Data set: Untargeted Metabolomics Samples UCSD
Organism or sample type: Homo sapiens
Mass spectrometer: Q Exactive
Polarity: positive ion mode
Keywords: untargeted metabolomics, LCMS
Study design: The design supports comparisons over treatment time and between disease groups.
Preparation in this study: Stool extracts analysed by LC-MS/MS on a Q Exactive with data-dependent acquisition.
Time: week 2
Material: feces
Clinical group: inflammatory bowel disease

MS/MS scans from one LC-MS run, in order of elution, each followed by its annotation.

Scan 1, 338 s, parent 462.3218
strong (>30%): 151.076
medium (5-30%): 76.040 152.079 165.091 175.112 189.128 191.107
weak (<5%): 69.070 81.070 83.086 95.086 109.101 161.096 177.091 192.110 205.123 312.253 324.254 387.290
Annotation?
The ion is C27H44NO5+.
Peak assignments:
76.040 = C2H6NO2+
95.086 = C7H11+
151.076 = C9H11O2+
165.091 = C10H13O2+
175.112 = C12H15O+
189.128 = C13H17O+
191.107 = C12H15O2+
205.123 = C13H17O2+
312.253 = C18H34NO3+

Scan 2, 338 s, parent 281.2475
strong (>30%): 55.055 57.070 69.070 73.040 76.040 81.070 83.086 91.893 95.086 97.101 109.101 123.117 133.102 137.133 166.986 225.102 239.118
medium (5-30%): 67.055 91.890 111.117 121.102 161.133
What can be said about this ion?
The ion is C18H33O2+.
Peak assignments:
55.055 = C4H7+
57.070 = C4H9+
67.055 = C5H7+
69.070 = C5H9+
81.070 = C6H9+
83.086 = C6H11+
95.086 = C7H11+
97.101 = C7H13+
109.101 = C8H13+
111.117 = C8H15+
121.102 = C9H13+
123.117 = C9H15+
133.102 = C10H13+
137.133 = C10H17+

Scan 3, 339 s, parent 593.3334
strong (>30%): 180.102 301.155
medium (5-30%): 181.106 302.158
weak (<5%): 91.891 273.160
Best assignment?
The ion is C33H45N4O6+. Likely class: Tetrapyrroles and derivatives.
Peak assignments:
180.102 = C10H14NO2+
301.155 = C17H21N2O3+

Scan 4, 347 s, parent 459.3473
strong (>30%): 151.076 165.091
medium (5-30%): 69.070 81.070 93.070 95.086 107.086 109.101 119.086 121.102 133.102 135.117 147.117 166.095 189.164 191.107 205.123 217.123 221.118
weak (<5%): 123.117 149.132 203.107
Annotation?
The ion is C29H47O4+. Likely class: Prenol lipids.
Peak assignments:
69.070 = C5H9+
81.070 = C6H9+
93.070 = C7H9+
95.086 = C7H11+
107.086 = C8H11+
109.101 = C8H13+
119.086 = C9H11+
121.102 = C9H13+
123.117 = C9H15+
133.102 = C10H13+
135.117 = C10H15+
147.117 = C11H15+
149.132 = C11H17+
151.076 = C9H11O2+
165.091 = C10H13O2+
189.164 = C14H21+
191.107 = C12H15O2+
203.107 = C13H15O2+
205.123 = C13H17O2+
217.123 = C14H17O2+
221.118 = C13H17O3+

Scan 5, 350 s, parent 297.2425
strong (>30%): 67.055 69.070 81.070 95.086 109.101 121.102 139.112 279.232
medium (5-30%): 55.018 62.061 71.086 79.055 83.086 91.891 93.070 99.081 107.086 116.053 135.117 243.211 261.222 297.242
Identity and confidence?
The ion is C18H33O3+. Likely class: Fatty Acyls.
Peak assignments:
55.018 = C3H3O+
67.055 = C5H7+
69.070 = C5H9+
71.086 = C5H11+
79.055 = C6H7+
81.070 = C6H9+
83.086 = C6H11+
93.070 = C7H9+
95.086 = C7H11+
99.081 = C6H11O+
107.086 = C8H11+
109.101 = C8H13+
121.102 = C9H13+
135.117 = C10H15+
139.112 = C9H15O+
243.211 = C18H27+
261.222 = C18H29O+
279.232 = C18H31O2+
297.242 = C18H33O3+ (precursor)

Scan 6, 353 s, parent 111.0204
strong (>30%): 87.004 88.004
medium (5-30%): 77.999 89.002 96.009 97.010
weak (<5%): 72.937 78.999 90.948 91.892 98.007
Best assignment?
No annotation.

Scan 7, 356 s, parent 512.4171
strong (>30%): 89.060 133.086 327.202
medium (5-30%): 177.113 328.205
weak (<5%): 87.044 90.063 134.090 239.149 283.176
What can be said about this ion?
Likely formula C26H54O8 ([M+NH4]+, ion C26H58NO8+). Likely class: Organooxygen compounds.
Candidates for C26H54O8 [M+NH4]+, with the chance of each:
Dodecylheptaglycol, CCCCCCCCCCCCOCCOCCOCCOCCOCCOCCOCCO, p=0.30
CCCCCCCCCCC(C)OCCOCCOCCOCCOCCOCCOCCO (in silico), p=0.05
other, p=0.65
Peak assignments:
89.060 = C4H9O2+
133.086 = C6H13O3+
177.113 = C8H17O4+
327.202 = C14H31O8+

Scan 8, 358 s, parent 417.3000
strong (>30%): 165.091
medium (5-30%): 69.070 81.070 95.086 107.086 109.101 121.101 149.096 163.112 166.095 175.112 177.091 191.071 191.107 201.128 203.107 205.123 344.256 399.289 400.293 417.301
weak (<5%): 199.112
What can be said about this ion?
The ion is C26H41O4+. Likely class: Prenol lipids.
Peak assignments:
69.070 = C5H9+
81.070 = C6H9+
95.086 = C7H11+
107.086 = C8H11+
109.101 = C8H13+
121.101 = C9H13+
149.096 = C10H13O+
163.112 = C11H15O+
165.091 = C10H13O2+
175.112 = C12H15O+
177.091 = C11H13O2+
191.071 = C11H11O3+
191.107 = C12H15O2+
199.112 = C14H15O+
201.128 = C14H17O+
203.107 = C13H15O2+
205.123 = C13H17O2+
399.289 = C26H39O3+
417.301 = C26H41O4+ (precursor)

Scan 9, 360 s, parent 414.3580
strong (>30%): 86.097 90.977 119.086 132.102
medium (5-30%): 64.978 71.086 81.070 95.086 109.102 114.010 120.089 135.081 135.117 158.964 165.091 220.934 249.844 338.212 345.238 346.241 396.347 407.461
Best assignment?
The ion is C24H48NO4+. Likely class: Carboxylic acids and derivatives.
Peak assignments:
71.086 = C5H11+
81.070 = C6H9+
86.097 = C5H12N+
95.086 = C7H11+
109.102 = C8H13+
119.086 = C9H11+
132.102 = C6H14NO2+
135.081 = C9H11O+
135.117 = C10H15+
165.091 = C10H13O2+
396.347 = C24H46NO3+

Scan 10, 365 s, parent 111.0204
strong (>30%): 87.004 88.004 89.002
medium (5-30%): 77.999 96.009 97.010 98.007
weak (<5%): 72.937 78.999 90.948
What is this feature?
Not annotated.

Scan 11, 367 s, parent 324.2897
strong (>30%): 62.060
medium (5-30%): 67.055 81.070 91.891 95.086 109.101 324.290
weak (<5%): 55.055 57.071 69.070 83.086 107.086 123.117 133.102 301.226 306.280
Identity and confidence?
[M+H]+ of NAE 18:2, C20H37NO2.
Peak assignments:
62.060 = C2H8NO+
67.055 = C5H7+
81.070 = C6H9+
83.086 = C6H11+
95.086 = C7H11+
109.101 = C8H13+
306.280 = C20H36NO+
324.290 = C20H38NO2+ (precursor)

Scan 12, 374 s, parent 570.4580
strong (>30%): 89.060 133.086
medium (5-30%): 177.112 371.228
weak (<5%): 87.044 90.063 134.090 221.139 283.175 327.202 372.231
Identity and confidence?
Likely formula C29H60O9 ([M+NH4]+, ion C29H64NO9+). Likely class: Organooxygen compounds.
Candidates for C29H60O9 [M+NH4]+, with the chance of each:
CCCCCCCCCCCC(C)OCCOCCOCCOCCOCCOCCOCCOCCO, p=0.26
CCCCCCCCCCCCCOCCOCCOCCOCCOCCOCCOCCOCCO, p=0.14
CCCCCCCCCCC(CC)OCCOCCOCCOCCOCCOCCOCCOCCO (in silico), p=0.04
CCCCCCC(CCCCCC)OCCOCCOCCOCCOCCOCCOCCOCCO (in silico), p=0.03
other, p=0.53
Peak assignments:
89.060 = C4H9O2+
133.086 = C6H13O3+
177.112 = C8H17O4+
371.228 = C16H35O9+

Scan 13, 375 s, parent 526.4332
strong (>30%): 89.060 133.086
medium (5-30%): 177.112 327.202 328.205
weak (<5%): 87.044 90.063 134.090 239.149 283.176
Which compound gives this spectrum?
Likely formula C27H56O8 ([M+NH4]+, ion C27H60NO8+). Likely class: Organooxygen compounds.
Candidates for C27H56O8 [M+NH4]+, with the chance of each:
CCCCCCCCCCCCCOCCOCCOCCOCCOCCOCCOCCO, p=0.19
CCCCCCCCCCCC(C)OCCOCCOCCOCCOCCOCCOCCO (in silico), p=0.10
other, p=0.71
Peak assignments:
327.202 = C14H31O8+

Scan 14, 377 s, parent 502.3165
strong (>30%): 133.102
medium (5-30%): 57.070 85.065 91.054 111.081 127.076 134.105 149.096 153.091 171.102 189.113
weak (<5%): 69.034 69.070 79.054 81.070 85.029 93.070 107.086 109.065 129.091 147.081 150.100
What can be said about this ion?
C29H40O6, [M+NH4]+: CCCc1ccc(C2OC(C(O)CO)C3OC(c4ccc(CCC)cc4)OC(CCC)C3O2)cc1 or an isomer (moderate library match). Belongs to Benzene and substituted derivatives.
Peak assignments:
79.054 = C6H7+
85.065 = C5H9O+
91.054 = C7H7+
109.065 = C7H9O+
133.102 = C10H13+
147.081 = C10H11O+
149.096 = C10H13O+
153.091 = C9H13O2+
171.102 = C9H15O3+
189.113 = C9H17O4+

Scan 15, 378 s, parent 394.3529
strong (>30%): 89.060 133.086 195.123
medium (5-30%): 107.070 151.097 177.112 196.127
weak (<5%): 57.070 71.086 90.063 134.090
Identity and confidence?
Likely formula C21H44O5 ([M+NH4]+, ion C21H48NO5+). Likely class: Organooxygen compounds.
Candidates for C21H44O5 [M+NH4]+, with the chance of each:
2-[2-[2-(2-tridecoxyethoxy)ethoxy]ethoxy]ethanol, CCCCCCCCCCCCCOCCOCCOCCOCCO, p=0.13
2-[2-[2-(2-tridecan-7-yloxyethoxy)ethoxy]ethoxy]ethanol, CCCCCCC(CCCCCC)OCCOCCOCCOCCO, p=0.06
CCCCCCCCCCCC(C)OCCOCCOCCOCCO (in silico), p=0.04
other, p=0.77
Peak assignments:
107.070 = C4H11O3+
151.097 = C6H15O4+
195.123 = C8H19O5+

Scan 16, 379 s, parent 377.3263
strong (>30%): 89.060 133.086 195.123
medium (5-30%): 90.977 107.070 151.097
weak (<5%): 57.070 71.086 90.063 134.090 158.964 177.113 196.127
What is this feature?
Likely formula C21H44O5 ([M+H]+, ion C21H45O5+). Likely class: Organooxygen compounds.
Candidates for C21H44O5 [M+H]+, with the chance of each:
2-[2-[2-(2-tridecoxyethoxy)ethoxy]ethoxy]ethanol, CCCCCCCCCCCCCOCCOCCOCCOCCO, p=0.46
2-[2-[2-[2-(11-methyldodecoxy)ethoxy]ethoxy]ethoxy]ethanol, CC(C)CCCCCCCCCCOCCOCCOCCOCCO, p=0.03
other, p=0.51
Peak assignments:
107.070 = C4H11O3+
151.097 = C6H15O4+
195.123 = C8H19O5+

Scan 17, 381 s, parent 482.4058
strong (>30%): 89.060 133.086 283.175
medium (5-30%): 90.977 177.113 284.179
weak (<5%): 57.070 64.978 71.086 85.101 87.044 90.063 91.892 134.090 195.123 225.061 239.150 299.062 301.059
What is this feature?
Likely formula C25H52O7 ([M+NH4]+, ion C25H56NO7+). Likely class: Organooxygen compounds.
Candidates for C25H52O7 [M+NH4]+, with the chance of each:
CCCCCCCCCCCCCOCCOCCOCCOCCOCCOCCO, p=0.28
CCCCCCCCCCCC(C)OCCOCCOCCOCCOCCOCCO (in silico), p=0.06
other, p=0.66
Peak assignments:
283.175 = C12H27O7+

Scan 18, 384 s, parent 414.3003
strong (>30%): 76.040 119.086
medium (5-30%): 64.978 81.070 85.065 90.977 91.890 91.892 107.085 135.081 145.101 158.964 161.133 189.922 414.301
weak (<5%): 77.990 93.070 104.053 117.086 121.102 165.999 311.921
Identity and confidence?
The ion is C26H40NO3+.
Candidates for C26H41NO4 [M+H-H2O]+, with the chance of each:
CC(CCC(=O)NCC(=O)O)C1CCC2C3CC=C4CC(O)CCC4(C)C3CCC12C, p=0.15
other, p=0.85
Peak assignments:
76.040 = C2H6NO2+
81.070 = C6H9+
85.065 = C5H9O+
93.070 = C7H9+
107.085 = C8H11+
119.086 = C9H11+
121.102 = C9H13+
135.081 = C9H11O+
145.101 = C11H13+
161.133 = C12H17+
414.301 = C26H40NO3+ (precursor)

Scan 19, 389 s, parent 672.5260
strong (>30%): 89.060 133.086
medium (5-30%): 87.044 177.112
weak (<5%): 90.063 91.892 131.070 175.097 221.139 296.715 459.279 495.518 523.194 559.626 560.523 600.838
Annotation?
Likely formula C34H70O11 ([M+NH4]+, ion C34H74NO11+). Likely class: Organooxygen compounds.
Candidates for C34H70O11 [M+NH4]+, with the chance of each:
CCCCCCCCCCCCCCOCCOCCOCCOCCOCCOCCOCCOCCOCCOCCO, p=0.28
CCCCCCCCCCCCC(C)OCCOCCOCCOCCOCCOCCOCCOCCOCCOCCO (in silico), p=0.05
other, p=0.67
Peak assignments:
87.044 = C4H7O2+
89.060 = C4H9O2+
133.086 = C6H13O3+
177.112 = C8H17O4+

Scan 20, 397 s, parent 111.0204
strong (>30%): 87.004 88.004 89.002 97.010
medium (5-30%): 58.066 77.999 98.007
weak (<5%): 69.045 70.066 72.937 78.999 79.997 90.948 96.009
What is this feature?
No annotation.

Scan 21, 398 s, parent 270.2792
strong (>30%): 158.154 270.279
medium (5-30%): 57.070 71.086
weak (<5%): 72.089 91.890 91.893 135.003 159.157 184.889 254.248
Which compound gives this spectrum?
Likely formula C17H35NO ([M+H]+, ion C17H36NO+).
Candidates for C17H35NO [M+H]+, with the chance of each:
N,N-bis(2-ethylhexyl)formamide, CCCCC(CC)CN(C=O)CC(CC)CCCC, p=0.28
N,N-dioctylformamide, CCCCCCCCN(C=O)CCCCCCCC, p=0.06
N-octylnonanamide, CCCCCCCCNC(=O)CCCCCCCC, p=0.04
other, p=0.62
Peak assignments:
57.070 = C4H9+
71.086 = C5H11+
158.154 = C9H20NO+
270.279 = C17H36NO+ (precursor)

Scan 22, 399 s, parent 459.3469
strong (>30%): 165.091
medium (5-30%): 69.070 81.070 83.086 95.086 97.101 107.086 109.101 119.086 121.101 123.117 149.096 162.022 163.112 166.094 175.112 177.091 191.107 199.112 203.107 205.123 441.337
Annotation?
The ion is C29H47O4+. Likely class: Prenol lipids.
Peak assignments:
69.070 = C5H9+
81.070 = C6H9+
83.086 = C6H11+
95.086 = C7H11+
97.101 = C7H13+
107.086 = C8H11+
109.101 = C8H13+
119.086 = C9H11+
121.101 = C9H13+
123.117 = C9H15+
149.096 = C10H13O+
163.112 = C11H15O+
165.091 = C10H13O2+
175.112 = C12H15O+
177.091 = C11H13O2+
191.107 = C12H15O2+
199.112 = C14H15O+
203.107 = C13H15O2+
205.123 = C13H17O2+
441.337 = C29H45O3+

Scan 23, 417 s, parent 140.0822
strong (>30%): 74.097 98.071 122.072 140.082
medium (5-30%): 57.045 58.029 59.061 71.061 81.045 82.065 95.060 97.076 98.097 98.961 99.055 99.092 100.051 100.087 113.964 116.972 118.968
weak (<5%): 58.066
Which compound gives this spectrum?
Likely formula C6H9N3O ([M+H]+, ion C6H10N3O+).
Peak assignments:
57.045 = C2H5N2+
58.029 = C2H4NO+
58.066 = C3H8N+
59.061 = C2H7N2+
71.061 = C3H7N2+
81.045 = C4H5N2+
82.065 = C5H8N+
95.060 = C5H7N2+
97.076 = C5H9N2+
98.071 = C4H8N3+
99.055 = C4H7N2O+
100.051 = C3H6N3O+
122.072 = C6H8N3+
140.082 = C6H10N3O+ (precursor)

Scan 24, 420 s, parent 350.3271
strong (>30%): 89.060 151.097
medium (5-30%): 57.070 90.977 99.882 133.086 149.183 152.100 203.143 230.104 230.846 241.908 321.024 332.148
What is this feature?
Likely formula C19H40O4 ([M+NH4]+, ion C19H44NO4+). Likely class: Organooxygen compounds.
Candidates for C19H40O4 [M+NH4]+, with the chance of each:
2-[2-(2-tridecoxyethoxy)ethoxy]ethanol, CCCCCCCCCCCCCOCCOCCOCCO, p=0.50
2-[2-(2-tridecan-2-yloxyethoxy)ethoxy]ethanol, CCCCCCCCCCCC(C)OCCOCCOCCO, p=0.09
other, p=0.41
Peak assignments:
57.070 = C4H9+
151.097 = C6H15O4+

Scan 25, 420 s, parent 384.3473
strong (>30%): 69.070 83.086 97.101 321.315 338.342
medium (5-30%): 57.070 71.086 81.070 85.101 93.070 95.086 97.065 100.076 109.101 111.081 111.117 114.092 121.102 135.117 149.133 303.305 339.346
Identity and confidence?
Likely formula C23H45NO3 ([M+H]+, ion C23H46NO3+).
Candidates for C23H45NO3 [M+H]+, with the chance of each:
23-amino-23-oxotricosanoic acid, NC(=O)CCCCCCCCCCCCCCCCCCCCCC(=O)O, p=0.14
other, p=0.86
Peak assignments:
57.070 = C4H9+
69.070 = C5H9+
71.086 = C5H11+
81.070 = C6H9+
83.086 = C6H11+
85.101 = C6H13+
93.070 = C7H9+
95.086 = C7H11+
97.065 = C6H9O+
97.101 = C7H13+
100.076 = C5H10NO+
109.101 = C8H13+
111.081 = C7H11O+
111.117 = C8H15+
114.092 = C6H12NO+
121.102 = C9H13+
135.117 = C10H15+
149.133 = C11H17+
303.305 = C22H39+
321.315 = C22H41O+
338.342 = C22H44NO+
